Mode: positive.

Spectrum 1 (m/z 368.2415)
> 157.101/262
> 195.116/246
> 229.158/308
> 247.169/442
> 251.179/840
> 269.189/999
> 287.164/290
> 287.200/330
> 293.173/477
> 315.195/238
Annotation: C20H34NO5+; most likely C20H30O5 as [M+NH4]+. No structure assigned. (p = 0.93). Retention 8.3 min.

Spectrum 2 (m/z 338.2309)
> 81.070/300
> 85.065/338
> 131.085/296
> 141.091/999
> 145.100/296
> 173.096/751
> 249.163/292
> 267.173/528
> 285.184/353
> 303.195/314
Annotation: Tentative composition C19H32NO4+. (p = 0.76). Retention 8.4 min.

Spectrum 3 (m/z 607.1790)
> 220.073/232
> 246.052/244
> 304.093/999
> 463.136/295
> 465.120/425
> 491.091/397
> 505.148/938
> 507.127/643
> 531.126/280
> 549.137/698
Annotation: Composition C32H31O12+; not identified further. Likely class: Naphthopyrans. (p = 0.98). Retention 8.9 min.

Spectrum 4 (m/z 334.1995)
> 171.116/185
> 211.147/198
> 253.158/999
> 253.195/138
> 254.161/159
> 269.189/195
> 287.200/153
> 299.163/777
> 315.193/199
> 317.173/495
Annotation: C19H28NO4+; most likely C19H24O4 as [M+NH4]+. No structure assigned. (p = 0.93). Retention 8.5 min.
Ranked candidates for C19H24O4 [M+NH4]+: CC(=O)c1ccc2c(c1)C(O)CC1C(C)(C(=O)O)CCCC21C (35%); none of these (65%)

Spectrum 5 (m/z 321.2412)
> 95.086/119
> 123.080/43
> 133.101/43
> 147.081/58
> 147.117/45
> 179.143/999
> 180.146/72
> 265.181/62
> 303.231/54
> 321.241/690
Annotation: Composition C20H33O3+; not identified further. (p = 1.00). Retention 9.8 min.

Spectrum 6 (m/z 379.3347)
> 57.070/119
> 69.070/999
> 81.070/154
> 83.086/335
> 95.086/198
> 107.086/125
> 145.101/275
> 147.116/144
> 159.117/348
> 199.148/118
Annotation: Composition C28H43+; not identified further. Likely class: Steroids and steroid derivatives. (p = 1.00). Retention 9.2 min.
Ranked candidates: Ergosterol, CC(C)C(C)C=CC(C)C1CCC2C3=CC=C4CC(O)CCC4(C)C3CCC21C as [M+H-H2O]+ (26%); CC(C)C(C)C=CC(C)C1CCC2C3C(O)C=C4CC(O)CCC4(C)C3CCC12C as [M+H-2H2O]+ (8%); CC1=C(C=CC2=CCCC3(C)C2CCC3C(C)C=CC(C)C(C)C)CC(O)CC1 as [M+H-H2O]+ (4%); ergosta-7,22-diene-3beta,6beta-diol, CC(C)C(C)C=CC(C)C1CCC2C3=CC(O)C4CC(O)CCC4(C)C3CCC21C as [M+H-2H2O]+ (3%); none of these (59%)

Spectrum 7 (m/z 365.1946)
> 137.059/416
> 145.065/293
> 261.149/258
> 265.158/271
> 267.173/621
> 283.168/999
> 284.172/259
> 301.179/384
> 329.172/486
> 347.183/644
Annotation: C20H29O6+; most likely C20H28O6 as [M+H]+. No structure assigned. (p = 0.92). Retention 8.0 min.

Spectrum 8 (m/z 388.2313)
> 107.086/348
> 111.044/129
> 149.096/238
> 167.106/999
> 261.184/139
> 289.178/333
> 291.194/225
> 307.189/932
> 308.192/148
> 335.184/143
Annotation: C19H34NO7+; most likely C19H30O7 as [M+NH4]+. No structure assigned. (p = 0.90). Retention 8.2 min.

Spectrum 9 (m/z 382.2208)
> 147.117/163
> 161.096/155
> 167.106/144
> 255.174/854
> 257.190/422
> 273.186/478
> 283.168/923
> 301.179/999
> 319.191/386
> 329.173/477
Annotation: C20H32NO6+; most likely C20H28O6 as [M+NH4]+. No structure assigned. (p = 0.99). Retention 8.6 min.
Ranked candidates for C20H28O6 [M+NH4]+: C=C1CC2(C=O)CC1(O)CCC2C1(C)CCCC(C)(C(=O)O)C1C(=O)O (9%); C=C1CCC2C(C)(C(=O)O)CCCC2(C)C1CCC(=CC(=O)O)C(=O)O (4%); none of these (87%)

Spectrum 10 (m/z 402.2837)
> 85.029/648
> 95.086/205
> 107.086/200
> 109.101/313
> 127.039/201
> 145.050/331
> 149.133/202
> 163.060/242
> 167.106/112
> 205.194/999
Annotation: C21H40NO6+; most likely C21H36O6 as [M+NH4]+. No structure assigned. Likely class: Prenol lipids. (p = 0.98). Retention 8.6 min.

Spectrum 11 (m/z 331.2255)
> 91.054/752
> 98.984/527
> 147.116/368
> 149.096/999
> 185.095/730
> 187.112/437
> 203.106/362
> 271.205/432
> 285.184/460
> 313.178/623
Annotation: C21H31O3+; most likely C21H30O3 as [M+H]+. No structure assigned. (p = 0.97). Retention 9.6 min.

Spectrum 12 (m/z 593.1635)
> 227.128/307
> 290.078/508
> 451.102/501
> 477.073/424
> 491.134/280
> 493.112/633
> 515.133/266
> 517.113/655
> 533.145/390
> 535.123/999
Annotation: C31H29O12+; most likely C31H28O12 as [M+H]+. No structure assigned. Likely class: Naphthopyrans. (p = 0.98). Retention 8.6 min.
Ranked candidates for C31H28O12 [M+H]+: aurasperone C, COc1cc(OC)c2c(O)c3c(c(-c4c(O)cc5cc6c(c(O)c5c4OC)C(=O)CC(C)(O)O6)c2c1)OC(C)(O)CC3=O (43%); none of these (57%)

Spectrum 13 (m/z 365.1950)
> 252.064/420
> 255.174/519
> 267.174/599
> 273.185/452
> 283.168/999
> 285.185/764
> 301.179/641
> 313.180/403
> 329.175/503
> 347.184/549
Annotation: C20H29O6+; most likely C20H28O6 as [M+H]+. No structure assigned. (p = 0.88). Retention 8.5 min.

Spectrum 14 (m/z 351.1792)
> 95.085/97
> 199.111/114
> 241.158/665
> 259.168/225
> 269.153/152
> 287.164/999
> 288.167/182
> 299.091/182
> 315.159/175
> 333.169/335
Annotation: C19H27O6+; most likely C19H26O6 as [M+H]+. No structure assigned. (p = 0.95). Retention 8.0 min.

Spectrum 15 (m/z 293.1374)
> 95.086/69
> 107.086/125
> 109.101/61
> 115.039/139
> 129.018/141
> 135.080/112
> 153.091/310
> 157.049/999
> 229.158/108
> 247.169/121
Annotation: Composition C16H21O5+; not identified further. (p = 0.94). Retention 8.4 min.

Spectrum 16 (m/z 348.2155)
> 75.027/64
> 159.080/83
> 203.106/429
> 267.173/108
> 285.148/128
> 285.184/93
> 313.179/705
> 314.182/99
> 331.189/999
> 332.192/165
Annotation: C20H30NO4+; most likely C20H26O4 as [M+NH4]+. No structure assigned. Likely class: Prenol lipids. (p = 0.97). Retention 8.5 min.
Ranked candidates for C20H26O4 [M+NH4]+: 15-Hydroxy-7-oxodehydroabietic acid, CC(C)(O)c1ccc2c(c1)C(=O)CC1C(C)(C(=O)O)CCCC21C (17%); none of these (83%)

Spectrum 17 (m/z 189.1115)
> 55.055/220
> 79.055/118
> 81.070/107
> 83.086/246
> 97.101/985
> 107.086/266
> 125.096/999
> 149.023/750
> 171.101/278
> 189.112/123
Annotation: Putatively Azelaic acid (C9H16O4, [M+H]+): O=C(O)CCCCCCCC(=O)O. Compound class: Lipids and lipid-like molecules > Fatty Acyls. Retention 8.0 min.

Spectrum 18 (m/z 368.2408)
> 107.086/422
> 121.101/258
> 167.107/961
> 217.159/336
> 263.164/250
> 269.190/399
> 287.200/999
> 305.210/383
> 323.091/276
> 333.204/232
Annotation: Tentative composition C20H34NO5+. Another ion of the same compound would help confirm this. (p = 0.82). Retention 8.8 min.

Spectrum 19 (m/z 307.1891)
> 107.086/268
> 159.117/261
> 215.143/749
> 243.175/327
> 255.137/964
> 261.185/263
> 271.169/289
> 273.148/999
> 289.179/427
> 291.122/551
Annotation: Composition C18H27O4+; not identified further. (p = 0.98). Retention 8.2 min.

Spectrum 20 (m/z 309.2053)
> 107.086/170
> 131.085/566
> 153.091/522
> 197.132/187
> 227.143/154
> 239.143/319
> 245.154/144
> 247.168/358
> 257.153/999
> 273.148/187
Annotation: Composition C18H29O4+; not identified further. (p = 0.93). Retention 8.4 min.

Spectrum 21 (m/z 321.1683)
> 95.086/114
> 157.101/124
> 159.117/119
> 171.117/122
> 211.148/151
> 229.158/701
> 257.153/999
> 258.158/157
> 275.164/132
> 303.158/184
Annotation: C18H25O5+; most likely C18H24O5 as [M+H]+. No structure assigned. (p = 0.93). Retention 8.0 min.

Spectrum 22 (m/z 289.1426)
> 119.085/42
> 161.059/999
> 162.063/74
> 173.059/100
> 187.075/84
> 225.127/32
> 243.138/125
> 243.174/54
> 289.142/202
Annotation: Composition C17H21O4+; not identified further. Likely class: Prenol lipids. (p = 1.00). Retention 8.5 min.

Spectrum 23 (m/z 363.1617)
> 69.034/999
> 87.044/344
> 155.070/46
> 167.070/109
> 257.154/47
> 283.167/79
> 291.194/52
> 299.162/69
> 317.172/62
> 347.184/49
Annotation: C16H27O9+; most likely C16H26O9 as [M+H]+. No structure assigned. (p = 0.91). Retention 8.1 min.
Ranked candidates for C16H26O9 [M+H]+: CC(O)CC(=O)OC(C)CC(=O)OC(C)CC(=O)OC(C)CC(=O)O (49%); none of these (51%)

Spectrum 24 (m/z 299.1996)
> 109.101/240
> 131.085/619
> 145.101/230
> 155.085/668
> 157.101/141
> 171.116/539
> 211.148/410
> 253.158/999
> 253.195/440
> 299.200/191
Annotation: Composition C20H27O2+; not identified further. (p = 1.00). Retention 8.5 min.

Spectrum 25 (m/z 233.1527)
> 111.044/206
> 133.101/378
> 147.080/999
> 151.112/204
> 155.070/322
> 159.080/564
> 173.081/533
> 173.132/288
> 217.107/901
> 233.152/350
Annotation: Composition C15H21O2+; not identified further. (p = 1.00). Retention 7.9 min.

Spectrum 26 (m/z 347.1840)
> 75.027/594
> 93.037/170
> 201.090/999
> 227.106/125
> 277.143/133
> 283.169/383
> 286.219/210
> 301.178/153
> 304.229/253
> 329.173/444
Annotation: C20H27O5+; most likely C20H26O5 as [M+H]+. No structure assigned. Likely class: Prenol lipids. (p = 0.92). Retention 8.2 min.
Ranked candidates for C20H26O5 [M+H]+: CC(O)(CO)c1ccc2c(c1)C(=O)CC1C(C)(C(=O)O)CCCC21C (10%); none of these (90%)

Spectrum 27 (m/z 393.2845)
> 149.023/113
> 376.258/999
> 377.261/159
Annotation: Tentative composition C21H37N4O3+. (p = 0.64). Retention 9.3 min.
Ranked candidates for C21H33N3O3 [M+NH4]+: CC(C)(C)C(=O)Nc1cc(NC(=O)C(C)(C)C)cc(NC(=O)C(C)(C)C)c1 (25%); none of these (75%)

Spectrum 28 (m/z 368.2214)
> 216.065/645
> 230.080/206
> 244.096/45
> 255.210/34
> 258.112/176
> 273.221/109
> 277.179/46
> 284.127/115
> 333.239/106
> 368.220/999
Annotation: Composition C23H30NO3+; not identified further. (p = 0.94). Retention 9.4 min.

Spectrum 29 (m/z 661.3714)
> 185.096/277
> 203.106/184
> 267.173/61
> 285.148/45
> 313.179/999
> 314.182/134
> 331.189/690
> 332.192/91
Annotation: Composition C40H53O8+; not identified further. (p = 0.97). Retention 8.6 min.

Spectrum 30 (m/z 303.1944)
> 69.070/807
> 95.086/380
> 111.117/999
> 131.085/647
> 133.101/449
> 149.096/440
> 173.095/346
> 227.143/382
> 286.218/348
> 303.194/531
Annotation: Composition C19H27O3+; not identified further. (p = 1.00). Retention 8.4 min.

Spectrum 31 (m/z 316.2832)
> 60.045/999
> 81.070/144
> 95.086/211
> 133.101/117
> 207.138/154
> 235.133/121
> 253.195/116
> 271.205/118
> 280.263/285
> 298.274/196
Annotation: Composition C18H38NO3+; not identified further. (p = 0.98). Retention 8.1 min.

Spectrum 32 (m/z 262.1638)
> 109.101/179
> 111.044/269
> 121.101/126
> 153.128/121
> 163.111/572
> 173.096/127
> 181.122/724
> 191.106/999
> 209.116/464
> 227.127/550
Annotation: C12H24NO5+; most likely C12H20O5 as [M+NH4]+. No structure assigned. (p = 0.97). Retention 8.1 min.
Ranked candidates for C12H20O5 [M+NH4]+: 4-Oxododecanedioic acid, O=C(O)CCCCCCCC(=O)CCC(=O)O (30%); 6-Oxododecanedioic acid, O=C(O)CCCCCC(=O)CCCCC(=O)O (4%); none of these (66%)

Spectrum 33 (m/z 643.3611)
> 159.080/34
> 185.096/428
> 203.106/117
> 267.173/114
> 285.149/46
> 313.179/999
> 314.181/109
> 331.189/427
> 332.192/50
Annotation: Composition C40H51O7+; not identified further. Another ion of the same compound would help confirm this. (p = 0.95). Retention 8.6 min.

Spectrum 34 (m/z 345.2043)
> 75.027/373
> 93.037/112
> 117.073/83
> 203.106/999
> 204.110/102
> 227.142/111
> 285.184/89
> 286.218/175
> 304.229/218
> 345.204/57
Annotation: C21H29O4+; most likely C21H28O4 as [M+H]+. No structure assigned. Likely class: Prenol lipids. (p = 0.94). Retention 9.1 min.
Ranked candidates for C21H28O4 [M+H]+: Methyl 15-hydroxy-7-oxodehydroabietate, COC(=O)C1(C)CCCC2(C)c3ccc(C(C)(C)O)cc3C(=O)CC12 (44%); COC(=O)C1(C)CCCC2(C)c3cc(OC)c(C(C)=O)cc3CCC12 (10%); COC(=O)C1(C)CCCC2(C)c3cc(O)c(C(C)C)cc3C(=O)CC12 (5%); none of these (41%)

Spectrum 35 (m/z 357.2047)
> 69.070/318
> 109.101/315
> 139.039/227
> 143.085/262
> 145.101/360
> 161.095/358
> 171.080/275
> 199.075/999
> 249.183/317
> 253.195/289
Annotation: Tentative composition C22H29O4+. (p = 0.68). Retention 9.4 min.

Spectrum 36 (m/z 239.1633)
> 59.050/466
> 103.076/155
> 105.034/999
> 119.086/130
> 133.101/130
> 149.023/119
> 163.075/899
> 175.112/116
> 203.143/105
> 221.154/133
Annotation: Composition C14H23O3+; not identified further. (p = 0.99). Retention 8.1 min.

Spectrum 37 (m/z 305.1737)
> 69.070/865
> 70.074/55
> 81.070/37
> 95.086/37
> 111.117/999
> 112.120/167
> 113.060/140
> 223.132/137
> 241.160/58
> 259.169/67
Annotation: Composition C18H25O4+; not identified further. (p = 0.99). Retention 8.0 min.

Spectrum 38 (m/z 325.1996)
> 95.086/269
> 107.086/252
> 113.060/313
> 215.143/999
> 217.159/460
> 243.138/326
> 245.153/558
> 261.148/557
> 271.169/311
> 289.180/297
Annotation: Composition C18H29O5+; not identified further. (p = 0.95). Retention 8.2 min.

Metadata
Listed for the study as a whole: Bacteria, Fungi
MS platform: Q Exactive Plus
Sample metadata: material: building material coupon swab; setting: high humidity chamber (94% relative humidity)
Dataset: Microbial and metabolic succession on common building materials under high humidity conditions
Keywords: metabolomics, built environment
MassIVE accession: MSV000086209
